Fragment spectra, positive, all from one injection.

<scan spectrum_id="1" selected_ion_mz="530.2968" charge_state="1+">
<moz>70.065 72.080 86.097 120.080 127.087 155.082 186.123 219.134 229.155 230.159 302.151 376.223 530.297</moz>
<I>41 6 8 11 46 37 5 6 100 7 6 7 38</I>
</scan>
Likely formula C27H39N5O6 ([M+H]+, ion C27H40N5O6+). Likely class: Polypeptides. tR 350 s.
Structure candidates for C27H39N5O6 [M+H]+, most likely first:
  49% CCC(C)C(NC(=O)C1CCCN1C(=O)C(Cc1ccccc1)NC(=O)C1CCCN1C(=O)CN)C(=O)O
  21% CC(C)CC(NC(=O)C1CCCN1C(=O)C(Cc1ccccc1)NC(=O)C1CCCN1C(=O)CN)C(=O)O
  30% other
Annotated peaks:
  70.065: C4H8N+
  72.080: C4H10N+
  86.097: C5H12N+
  120.080: C8H10N+
  127.087: C6H11N2O+
  155.082: C7H11N2O2+
  219.134: C9H19N2O4+
  229.155: C11H21N2O3+
  302.151: C16H20N3O3+
  376.223: C20H30N3O4+
  530.297: C27H40N5O6+ (precursor)

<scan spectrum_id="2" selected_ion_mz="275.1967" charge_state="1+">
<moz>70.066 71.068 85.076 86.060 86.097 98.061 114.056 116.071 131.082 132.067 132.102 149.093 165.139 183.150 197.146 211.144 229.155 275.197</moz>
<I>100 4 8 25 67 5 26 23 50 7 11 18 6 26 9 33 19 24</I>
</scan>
Likely formula C13H26N2O4 ([M+H]+, ion C13H27N2O4+). Likely class: Carboxylic acids and derivatives. tR 337 s.
Annotated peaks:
  70.066: C4H8N+
  85.076: C4H9N2+
  86.060: C4H8NO+
  86.097: C5H12N+
  98.061: C5H8NO+
  114.056: C5H8NO2+
  116.071: C5H10NO2+
  131.082: C5H11N2O2+
  132.102: C6H14NO2+
  149.093: C5H13N2O3+
  165.139: C10H17N2+
  211.144: C11H19N2O2+ loss of C2H8O2
  229.155: C11H21N2O3+ loss of C2H6O
  275.197: C13H27N2O4+ (precursor)

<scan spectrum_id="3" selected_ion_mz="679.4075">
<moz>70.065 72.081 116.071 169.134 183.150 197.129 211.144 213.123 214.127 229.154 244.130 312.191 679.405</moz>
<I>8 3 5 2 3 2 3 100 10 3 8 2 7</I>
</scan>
No annotation. tR 350 s.

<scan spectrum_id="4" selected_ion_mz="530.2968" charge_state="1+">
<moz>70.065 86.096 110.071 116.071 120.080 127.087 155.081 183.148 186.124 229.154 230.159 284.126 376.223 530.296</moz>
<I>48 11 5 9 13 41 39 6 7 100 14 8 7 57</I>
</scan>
Likely formula C27H39N5O6 ([M+H]+, ion C27H40N5O6+). Likely class: Polypeptides. tR 351 s.
Structure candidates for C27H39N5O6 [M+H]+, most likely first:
  49% CCC(C)C(NC(=O)C1CCCN1C(=O)C(Cc1ccccc1)NC(=O)C1CCCN1C(=O)CN)C(=O)O
  21% CC(C)CC(NC(=O)C1CCCN1C(=O)C(Cc1ccccc1)NC(=O)C1CCCN1C(=O)CN)C(=O)O
  30% other
Annotated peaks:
  70.065: C4H8N+
  86.096: C5H12N+
  110.071: C5H8N3+
  116.071: C5H10NO2+
  120.080: C8H10N+
  127.087: C6H11N2O+
  155.081: C7H11N2O2+
  186.124: C8H16N3O2+
  229.154: C11H21N2O3+
  376.223: C20H30N3O4+
  530.296: C27H40N5O6+ (precursor)

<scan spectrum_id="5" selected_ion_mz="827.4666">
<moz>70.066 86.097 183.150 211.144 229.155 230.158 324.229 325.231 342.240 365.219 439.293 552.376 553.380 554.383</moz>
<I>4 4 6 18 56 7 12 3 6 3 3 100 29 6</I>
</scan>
Unassigned. tR 337 s.

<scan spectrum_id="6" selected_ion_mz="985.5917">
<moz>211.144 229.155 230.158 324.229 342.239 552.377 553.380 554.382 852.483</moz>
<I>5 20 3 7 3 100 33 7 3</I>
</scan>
Not annotated. tR 335 s.

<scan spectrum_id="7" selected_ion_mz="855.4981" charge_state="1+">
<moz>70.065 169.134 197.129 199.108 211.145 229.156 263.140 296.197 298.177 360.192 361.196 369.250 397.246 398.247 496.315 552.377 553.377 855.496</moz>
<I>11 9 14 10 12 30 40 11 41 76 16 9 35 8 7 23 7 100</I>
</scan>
Likely formula C43H66N8O10 ([M+H]+, ion C43H67N8O10+). Likely class: Polypeptides. tR 339 s.
Structure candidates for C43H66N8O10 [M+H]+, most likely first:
  46% CC(C)C(NC(=O)C(NC(=O)C1CCCN1C(=O)C(N)C(C)O)C(C)C)C(=O)NC(C(=O)N1CCCC1C(=O)N1CCCC1C(=O)NC(Cc1ccccc1)C(=O)O)C(C)C
  54% other
Annotated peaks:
  70.065: C4H8N+
  169.134: C9H17N2O+
  197.129: C10H17N2O2+
  199.108: C9H15N2O3+
  211.145: C11H19N2O2+
  229.156: C11H21N2O3+
  263.140: C14H19N2O3+
  296.197: C15H26N3O3+
  855.496: C43H67N8O10+ (precursor)

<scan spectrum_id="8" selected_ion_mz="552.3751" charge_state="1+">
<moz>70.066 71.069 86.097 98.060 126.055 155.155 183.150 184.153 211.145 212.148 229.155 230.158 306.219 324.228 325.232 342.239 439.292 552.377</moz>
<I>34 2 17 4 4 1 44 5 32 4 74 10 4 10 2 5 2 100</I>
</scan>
Likely formula C28H49N5O6 ([M+H]+, ion C28H50N5O6+). Likely class: Carboxylic acids and derivatives. tR 331 s.
Structure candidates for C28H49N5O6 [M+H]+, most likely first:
  31% CC(C)CC(N)C(=O)N1CCCC1C(=O)NC(CC(C)C)C(=O)N1CCCC1C(=O)NC(CC(C)C)C(=O)O
  10% CCC(C)C(N)C(=O)N1CCCC1C(=O)NC(C(=O)N1CCCC1C(=O)NC(C(=O)O)C(C)CC)C(C)CC (in silico)
  59% other
Annotated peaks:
  70.066: C4H8N+
  86.097: C5H12N+
  98.060: C5H8NO+
  126.055: C6H8NO2+
  211.145: C11H19N2O2+
  229.155: C11H21N2O3+
  306.219: C17H28N3O2+
  324.228: C17H30N3O3+
  342.239: C17H32N3O4+
  552.377: C28H50N5O6+ (precursor)

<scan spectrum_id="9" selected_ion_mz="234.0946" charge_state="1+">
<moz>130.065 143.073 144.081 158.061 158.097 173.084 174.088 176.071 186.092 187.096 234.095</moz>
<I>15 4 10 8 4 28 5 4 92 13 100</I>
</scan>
Likely formula C13H15NOS ([M+H]+, ion C13H16NOS+). tR 335 s.
Structure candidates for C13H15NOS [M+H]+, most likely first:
  8% CSCCc1cc(=O)c2ccccc2n1C (in silico)
  4% CSCCc1nc2ccccc2c(O)c1C (in silico)
  88% other
Annotated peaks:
  130.065: C9H8N+
  144.081: C10H10N+ loss of C3H6OS
  158.061: C10H8NO+ loss of C3H8S
  173.084: C11H11NO+•
  186.092: C12H12NO+ loss of CH4S
  234.095: C13H16NOS+ (precursor)

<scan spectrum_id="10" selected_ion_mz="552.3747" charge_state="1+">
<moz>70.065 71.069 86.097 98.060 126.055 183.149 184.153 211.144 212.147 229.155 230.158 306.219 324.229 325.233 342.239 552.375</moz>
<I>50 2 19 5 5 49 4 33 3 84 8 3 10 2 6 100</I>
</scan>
Likely formula C28H49N5O6 ([M+H]+, ion C28H50N5O6+). tR 323 s.
Structure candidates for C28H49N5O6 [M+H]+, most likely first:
  23% CC(C)CC(N)C(=O)N1CCCC1C(=O)NC(CC(C)C)C(=O)N1CCCC1C(=O)NC(CC(C)C)C(=O)O
  8% CCC(C)C(N)C(=O)N1CCCC1C(=O)NC(C(=O)N1CCCC1C(=O)NC(C(=O)O)C(C)CC)C(C)CC (in silico)
  69% other
Annotated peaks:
  70.065: C4H8N+
  86.097: C5H12N+
  98.060: C5H8NO+
  126.055: C6H8NO2+
  211.144: C11H19N2O2+
  229.155: C11H21N2O3+
  324.229: C17H30N3O3+
  342.239: C17H32N3O4+
  552.375: C28H50N5O6+ (precursor)

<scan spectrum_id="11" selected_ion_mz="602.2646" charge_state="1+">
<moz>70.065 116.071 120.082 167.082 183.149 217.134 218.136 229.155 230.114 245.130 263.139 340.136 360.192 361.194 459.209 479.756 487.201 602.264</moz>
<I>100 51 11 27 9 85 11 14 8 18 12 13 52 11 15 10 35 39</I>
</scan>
Likely formula C29H39N5O7S ([M+H]+, ion C29H40N5O7S+). Likely class: Polypeptides. tR 352 s.
Structure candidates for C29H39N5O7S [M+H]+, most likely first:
  17% CSCCC(NC(=O)C1CCC(=O)N1)C(=O)N1CCCC1C(=O)NC(Cc1ccccc1)C(=O)N1CCCC1C(=O)O (in silico)
  83% other
Annotated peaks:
  70.065: C4H8N+
  116.071: C5H10NO2+
  120.082: C8H10N+
  167.082: C8H11N2O2+
  217.134: C13H17N2O+
  229.155: C11H21N2O3+
  230.114: C9H16N3O4+
  245.130: C14H17N2O2+
  263.139: C14H19N2O3+
  340.136: C20H22NO2S+
  487.201: C24H31N4O5S+
  602.264: C29H40N5O7S+ (precursor)

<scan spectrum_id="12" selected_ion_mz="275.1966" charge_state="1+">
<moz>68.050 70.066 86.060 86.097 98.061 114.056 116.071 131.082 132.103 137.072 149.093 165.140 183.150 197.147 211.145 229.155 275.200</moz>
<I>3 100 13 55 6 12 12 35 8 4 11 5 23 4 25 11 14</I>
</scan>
Likely formula C13H26N2O4 ([M+H]+, ion C13H27N2O4+). Likely class: Carboxylic acids and derivatives. tR 333 s.
Annotated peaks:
  70.066: C4H8N+
  86.060: C4H8NO+
  86.097: C5H12N+
  98.061: C5H8NO+
  114.056: C5H8NO2+
  116.071: C5H10NO2+
  131.082: C5H11N2O2+
  132.103: C6H14NO2+
  149.093: C5H13N2O3+
  211.145: C11H19N2O2+ loss of C2H8O2
  229.155: C11H21N2O3+ loss of C2H6O
  275.200: C13H27N2O4+ (precursor)

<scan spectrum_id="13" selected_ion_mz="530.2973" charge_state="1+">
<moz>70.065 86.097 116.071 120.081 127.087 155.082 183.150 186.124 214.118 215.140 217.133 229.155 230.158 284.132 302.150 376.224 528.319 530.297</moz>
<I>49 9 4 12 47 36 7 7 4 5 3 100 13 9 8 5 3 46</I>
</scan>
Likely formula C27H39N5O6 ([M+H]+, ion C27H40N5O6+). Likely class: Polypeptides. tR 319 s.
Structure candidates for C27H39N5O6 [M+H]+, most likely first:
  49% CCC(C)C(NC(=O)C1CCCN1C(=O)C(Cc1ccccc1)NC(=O)C1CCCN1C(=O)CN)C(=O)O
  21% CC(C)CC(NC(=O)C1CCCN1C(=O)C(Cc1ccccc1)NC(=O)C1CCCN1C(=O)CN)C(=O)O
  30% other
Annotated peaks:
  70.065: C4H8N+
  86.097: C5H12N+
  120.081: C8H10N+
  127.087: C6H11N2O+
  155.082: C7H11N2O2+
  186.124: C8H16N3O2+
  214.118: C9H16N3O3+
  215.140: C10H19N2O3+
  229.155: C11H21N2O3+
  302.150: C16H20N3O3+
  376.224: C20H30N3O4+
  530.297: C27H40N5O6+ (precursor)

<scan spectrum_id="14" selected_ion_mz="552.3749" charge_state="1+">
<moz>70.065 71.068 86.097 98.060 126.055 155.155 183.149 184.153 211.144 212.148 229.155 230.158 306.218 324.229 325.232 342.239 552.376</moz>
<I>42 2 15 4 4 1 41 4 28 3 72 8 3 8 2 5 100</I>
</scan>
Likely formula C28H49N5O6 ([M+H]+, ion C28H50N5O6+). Likely class: Carboxylic acids and derivatives. tR 348 s.
Structure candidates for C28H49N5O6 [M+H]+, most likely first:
  23% CC(C)CC(N)C(=O)N1CCCC1C(=O)NC(CC(C)C)C(=O)N1CCCC1C(=O)NC(CC(C)C)C(=O)O
  8% CCC(C)C(N)C(=O)N1CCCC1C(=O)NC(C(=O)N1CCCC1C(=O)NC(C(=O)O)C(C)CC)C(C)CC (in silico)
  69% other
Annotated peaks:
  70.065: C4H8N+
  86.097: C5H12N+
  98.060: C5H8NO+
  126.055: C6H8NO2+
  211.144: C11H19N2O2+
  229.155: C11H21N2O3+
  324.229: C17H30N3O3+
  342.239: C17H32N3O4+
  552.376: C28H50N5O6+ (precursor)

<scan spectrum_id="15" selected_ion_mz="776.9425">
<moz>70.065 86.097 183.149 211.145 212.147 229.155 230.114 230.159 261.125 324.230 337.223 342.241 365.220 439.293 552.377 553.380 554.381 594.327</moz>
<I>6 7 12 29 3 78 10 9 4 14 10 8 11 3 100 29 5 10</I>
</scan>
Unknown. tR 324 s.

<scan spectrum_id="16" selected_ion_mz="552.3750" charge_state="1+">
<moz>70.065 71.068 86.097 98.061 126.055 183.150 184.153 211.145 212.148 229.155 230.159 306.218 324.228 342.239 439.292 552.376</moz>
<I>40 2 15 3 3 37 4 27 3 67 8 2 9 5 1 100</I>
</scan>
Likely formula C28H49N5O6 ([M+H]+, ion C28H50N5O6+). Likely class: Carboxylic acids and derivatives. tR 346 s.
Structure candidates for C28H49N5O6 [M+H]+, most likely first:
  23% CC(C)CC(N)C(=O)N1CCCC1C(=O)NC(CC(C)C)C(=O)N1CCCC1C(=O)NC(CC(C)C)C(=O)O
  8% CCC(C)C(N)C(=O)N1CCCC1C(=O)NC(C(=O)N1CCCC1C(=O)NC(C(=O)O)C(C)CC)C(C)CC (in silico)
  69% other
Annotated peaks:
  70.065: C4H8N+
  86.097: C5H12N+
  98.061: C5H8NO+
  126.055: C6H8NO2+
  211.145: C11H19N2O2+
  229.155: C11H21N2O3+
  324.228: C17H30N3O3+
  342.239: C17H32N3O4+
  552.376: C28H50N5O6+ (precursor)

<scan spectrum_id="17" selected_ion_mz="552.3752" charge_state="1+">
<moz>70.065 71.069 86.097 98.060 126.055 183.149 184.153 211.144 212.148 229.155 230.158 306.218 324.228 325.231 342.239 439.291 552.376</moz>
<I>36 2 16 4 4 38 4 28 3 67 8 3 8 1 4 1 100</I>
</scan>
Likely formula C28H49N5O6 ([M+H]+, ion C28H50N5O6+). tR 345 s.
Structure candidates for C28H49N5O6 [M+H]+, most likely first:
  31% CC(C)CC(N)C(=O)N1CCCC1C(=O)NC(CC(C)C)C(=O)N1CCCC1C(=O)NC(CC(C)C)C(=O)O
  10% CCC(C)C(N)C(=O)N1CCCC1C(=O)NC(C(=O)N1CCCC1C(=O)NC(C(=O)O)C(C)CC)C(C)CC (in silico)
  59% other
Annotated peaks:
  70.065: C4H8N+
  86.097: C5H12N+
  98.060: C5H8NO+
  126.055: C6H8NO2+
  211.144: C11H19N2O2+
  229.155: C11H21N2O3+
  306.218: C17H28N3O2+
  324.228: C17H30N3O3+
  342.239: C17H32N3O4+
  552.376: C28H50N5O6+ (precursor)

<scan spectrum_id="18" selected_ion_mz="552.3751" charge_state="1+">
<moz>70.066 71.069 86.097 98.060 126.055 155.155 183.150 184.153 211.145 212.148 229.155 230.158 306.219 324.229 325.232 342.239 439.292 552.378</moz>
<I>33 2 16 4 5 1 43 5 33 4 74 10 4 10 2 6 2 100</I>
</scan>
Likely formula C28H49N5O6 ([M+H]+, ion C28H50N5O6+). Likely class: Carboxylic acids and derivatives. tR 332 s.
Structure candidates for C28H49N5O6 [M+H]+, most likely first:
  31% CC(C)CC(N)C(=O)N1CCCC1C(=O)NC(CC(C)C)C(=O)N1CCCC1C(=O)NC(CC(C)C)C(=O)O
  10% CCC(C)C(N)C(=O)N1CCCC1C(=O)NC(C(=O)N1CCCC1C(=O)NC(C(=O)O)C(C)CC)C(C)CC (in silico)
  59% other
Annotated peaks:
  70.066: C4H8N+
  86.097: C5H12N+
  98.060: C5H8NO+
  126.055: C6H8NO2+
  211.145: C11H19N2O2+
  229.155: C11H21N2O3+
  306.219: C17H28N3O2+
  324.229: C17H30N3O3+
  342.239: C17H32N3O4+
  552.378: C28H50N5O6+ (precursor)

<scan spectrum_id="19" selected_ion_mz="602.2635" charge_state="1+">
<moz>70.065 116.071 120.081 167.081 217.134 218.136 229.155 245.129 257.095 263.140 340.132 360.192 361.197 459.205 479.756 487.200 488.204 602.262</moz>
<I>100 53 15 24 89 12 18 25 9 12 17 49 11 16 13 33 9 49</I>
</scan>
Likely formula C29H39N5O7S ([M+H]+, ion C29H40N5O7S+). Likely class: Polypeptides. tR 351 s.
Structure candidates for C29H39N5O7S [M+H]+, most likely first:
  17% CSCCC(NC(=O)C1CCC(=O)N1)C(=O)N1CCCC1C(=O)NC(Cc1ccccc1)C(=O)N1CCCC1C(=O)O (in silico)
  83% other
Annotated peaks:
  70.065: C4H8N+
  116.071: C5H10NO2+
  120.081: C8H10N+
  167.081: C8H11N2O2+
  217.134: C13H17N2O+
  229.155: C11H21N2O3+
  245.129: C14H17N2O2+
  263.140: C14H19N2O3+
  340.132: C15H22N3O4S+
  602.262: C29H40N5O7S+ (precursor)

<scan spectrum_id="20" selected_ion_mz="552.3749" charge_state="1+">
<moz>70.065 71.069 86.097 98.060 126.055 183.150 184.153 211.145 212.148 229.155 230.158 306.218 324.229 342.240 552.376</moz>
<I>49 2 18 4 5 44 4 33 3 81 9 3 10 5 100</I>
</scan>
Likely formula C28H49N5O6 ([M+H]+, ion C28H50N5O6+). Likely class: Carboxylic acids and derivatives. tR 324 s.
Structure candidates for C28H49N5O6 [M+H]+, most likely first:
  23% CC(C)CC(N)C(=O)N1CCCC1C(=O)NC(CC(C)C)C(=O)N1CCCC1C(=O)NC(CC(C)C)C(=O)O
  8% CCC(C)C(N)C(=O)N1CCCC1C(=O)NC(C(=O)N1CCCC1C(=O)NC(C(=O)O)C(C)CC)C(C)CC (in silico)
  69% other
Annotated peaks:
  70.065: C4H8N+
  86.097: C5H12N+
  98.060: C5H8NO+
  126.055: C6H8NO2+
  211.145: C11H19N2O2+
  229.155: C11H21N2O3+
  324.229: C17H30N3O3+
  342.240: C17H32N3O4+
  552.376: C28H50N5O6+ (precursor)

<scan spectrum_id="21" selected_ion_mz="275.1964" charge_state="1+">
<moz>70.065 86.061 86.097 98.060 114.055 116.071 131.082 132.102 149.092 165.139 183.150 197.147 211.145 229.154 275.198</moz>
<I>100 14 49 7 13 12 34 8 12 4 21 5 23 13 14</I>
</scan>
Likely formula C13H26N2O4 ([M+H]+, ion C13H27N2O4+). Likely class: Carboxylic acids and derivatives. tR 334 s.
Annotated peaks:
  70.065: C4H8N+
  86.061: C4H8NO+
  86.097: C5H12N+
  98.060: C5H8NO+
  114.055: C5H8NO2+
  116.071: C5H10NO2+
  131.082: C5H11N2O2+
  132.102: C6H14NO2+
  149.092: C5H13N2O3+
  211.145: C11H19N2O2+ loss of C2H8O2
  229.154: C11H21N2O3+ loss of C2H6O
  275.198: C13H27N2O4+ (precursor)

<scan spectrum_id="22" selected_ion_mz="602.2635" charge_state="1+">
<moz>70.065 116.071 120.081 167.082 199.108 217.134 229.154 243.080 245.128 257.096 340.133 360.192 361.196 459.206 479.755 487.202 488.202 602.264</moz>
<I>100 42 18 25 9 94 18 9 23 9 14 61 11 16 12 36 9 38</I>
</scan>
Likely formula C29H39N5O7S ([M+H]+, ion C29H40N5O7S+). Likely class: Polypeptides. tR 350 s.
Structure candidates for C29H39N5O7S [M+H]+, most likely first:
  17% CSCCC(NC(=O)C1CCC(=O)N1)C(=O)N1CCCC1C(=O)NC(Cc1ccccc1)C(=O)N1CCCC1C(=O)O (in silico)
  83% other
Annotated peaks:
  70.065: C4H8N+
  116.071: C5H10NO2+
  120.081: C8H10N+
  167.082: C8H11N2O2+
  199.108: C9H15N2O3+
  217.134: C13H17N2O+
  229.154: C11H21N2O3+
  245.128: C14H17N2O2+
  340.133: C15H22N3O4S+
  459.206: C23H31N4O4S+
  487.202: C24H31N4O5S+
  488.202: C28H30N3O3S+
  602.264: C29H40N5O7S+ (precursor)

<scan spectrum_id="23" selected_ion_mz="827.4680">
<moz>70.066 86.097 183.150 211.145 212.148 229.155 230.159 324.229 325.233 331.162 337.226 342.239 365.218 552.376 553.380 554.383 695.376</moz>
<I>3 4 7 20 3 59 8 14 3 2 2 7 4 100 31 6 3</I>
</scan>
No confident match or formula. tR 336 s.

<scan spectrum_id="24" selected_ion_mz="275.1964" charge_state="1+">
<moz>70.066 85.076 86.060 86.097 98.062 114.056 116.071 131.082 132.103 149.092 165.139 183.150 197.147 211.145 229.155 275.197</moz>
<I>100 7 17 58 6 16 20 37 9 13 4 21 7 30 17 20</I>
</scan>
Likely formula C13H26N2O4 ([M+H]+, ion C13H27N2O4+). tR 335 s.
Annotated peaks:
  70.066: C4H8N+
  85.076: C4H9N2+
  86.060: C4H8NO+
  86.097: C5H12N+
  114.056: C5H8NO2+
  116.071: C5H10NO2+
  131.082: C5H11N2O2+
  132.103: C6H14NO2+
  149.092: C5H13N2O3+
  165.139: C10H17N2+
  211.145: C11H19N2O2+ loss of C2H8O2
  229.155: C11H21N2O3+ loss of C2H6O
  275.197: C13H27N2O4+ (precursor)

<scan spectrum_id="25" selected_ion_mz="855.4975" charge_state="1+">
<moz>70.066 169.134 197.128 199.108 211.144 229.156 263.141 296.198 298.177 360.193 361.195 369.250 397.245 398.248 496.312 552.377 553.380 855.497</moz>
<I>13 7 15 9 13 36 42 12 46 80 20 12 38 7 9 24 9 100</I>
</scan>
Likely formula C43H66N8O10 ([M+H]+, ion C43H67N8O10+). Likely class: Polypeptides. tR 337 s.
Structure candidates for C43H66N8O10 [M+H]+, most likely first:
  46% CC(C)C(NC(=O)C(NC(=O)C1CCCN1C(=O)C(N)C(C)O)C(C)C)C(=O)NC(C(=O)N1CCCC1C(=O)N1CCCC1C(=O)NC(Cc1ccccc1)C(=O)O)C(C)C
  54% other
Annotated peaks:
  70.066: C4H8N+
  169.134: C9H17N2O+
  197.128: C10H17N2O2+
  199.108: C9H15N2O3+
  211.144: C11H19N2O2+
  229.156: C11H21N2O3+
  263.141: C14H19N2O3+
  296.198: C15H26N3O3+
  855.497: C43H67N8O10+ (precursor)

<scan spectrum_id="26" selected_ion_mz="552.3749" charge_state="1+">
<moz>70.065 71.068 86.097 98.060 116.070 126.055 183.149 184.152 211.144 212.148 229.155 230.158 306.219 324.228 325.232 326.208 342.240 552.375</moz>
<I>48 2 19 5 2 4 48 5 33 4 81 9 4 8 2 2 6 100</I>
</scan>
Likely formula C28H49N5O6 ([M+H]+, ion C28H50N5O6+). Likely class: Carboxylic acids and derivatives. tR 321 s.
Structure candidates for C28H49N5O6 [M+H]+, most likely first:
  23% CC(C)CC(N)C(=O)N1CCCC1C(=O)NC(CC(C)C)C(=O)N1CCCC1C(=O)NC(CC(C)C)C(=O)O
  8% CCC(C)C(N)C(=O)N1CCCC1C(=O)NC(C(=O)N1CCCC1C(=O)NC(C(=O)O)C(C)CC)C(C)CC (in silico)
  69% other
Annotated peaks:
  70.065: C4H8N+
  86.097: C5H12N+
  98.060: C5H8NO+
  126.055: C6H8NO2+
  211.144: C11H19N2O2+
  229.155: C11H21N2O3+
  324.228: C17H30N3O3+
  552.375: C28H50N5O6+ (precursor)

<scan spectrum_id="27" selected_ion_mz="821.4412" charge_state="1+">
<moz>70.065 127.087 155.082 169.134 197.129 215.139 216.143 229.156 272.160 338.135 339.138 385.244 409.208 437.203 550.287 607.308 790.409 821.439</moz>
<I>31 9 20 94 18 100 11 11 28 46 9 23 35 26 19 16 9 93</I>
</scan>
Likely formula C38H60N8O12 ([M+H]+, ion C38H61N8O12+). tR 351 s.
Structure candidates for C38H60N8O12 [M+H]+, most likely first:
  20% CC(C)CC(NC(=O)C(NC(=O)C1CCCN1C(=O)C(CCC(=O)O)NC(=O)C1CCC(=O)N1)C(C)C)C(=O)NCC(=O)N1CCCC1C(=O)NC(C(=O)O)C(C)C (in silico)
  80% other
Annotated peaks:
  70.065: C4H8N+
  127.087: C6H11N2O+
  155.082: C7H11N2O2+
  169.134: C9H17N2O+
  197.129: C10H17N2O2+
  215.139: C10H19N2O3+
  229.156: C11H21N2O3+
  272.160: C12H22N3O4+
  821.439: C38H61N8O12+ (precursor)

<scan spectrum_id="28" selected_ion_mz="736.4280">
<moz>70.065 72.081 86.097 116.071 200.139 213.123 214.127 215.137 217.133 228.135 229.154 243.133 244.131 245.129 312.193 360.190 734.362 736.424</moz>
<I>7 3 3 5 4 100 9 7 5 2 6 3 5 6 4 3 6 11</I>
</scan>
Unassigned. tR 351 s.

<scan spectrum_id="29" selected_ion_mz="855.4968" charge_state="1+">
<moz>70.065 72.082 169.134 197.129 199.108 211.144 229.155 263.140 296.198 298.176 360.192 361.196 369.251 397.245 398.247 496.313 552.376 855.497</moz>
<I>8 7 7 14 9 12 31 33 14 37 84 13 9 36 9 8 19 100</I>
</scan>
Likely formula C43H66N8O10 ([M+H]+, ion C43H67N8O10+). Likely class: Polypeptides. tR 340 s.
Structure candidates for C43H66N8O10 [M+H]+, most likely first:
  46% CC(C)C(NC(=O)C(NC(=O)C1CCCN1C(=O)C(N)C(C)O)C(C)C)C(=O)NC(C(=O)N1CCCC1C(=O)N1CCCC1C(=O)NC(Cc1ccccc1)C(=O)O)C(C)C
  54% other
Annotated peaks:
  70.065: C4H8N+
  72.082: C4H10N+
  169.134: C9H17N2O+
  197.129: C10H17N2O2+
  199.108: C9H15N2O3+
  211.144: C11H19N2O2+
  229.155: C11H21N2O3+
  263.140: C14H19N2O3+
  296.198: C15H26N3O3+
  855.497: C43H67N8O10+ (precursor)

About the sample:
Organism or sample type: Burkholderia
Mass spectrometer: impact
Preparation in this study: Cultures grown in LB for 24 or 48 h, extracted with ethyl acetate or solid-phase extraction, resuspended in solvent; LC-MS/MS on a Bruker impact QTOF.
Sample: treatment: untreated control; medium: LB
Data set: Burkholderia trimethoprim LB
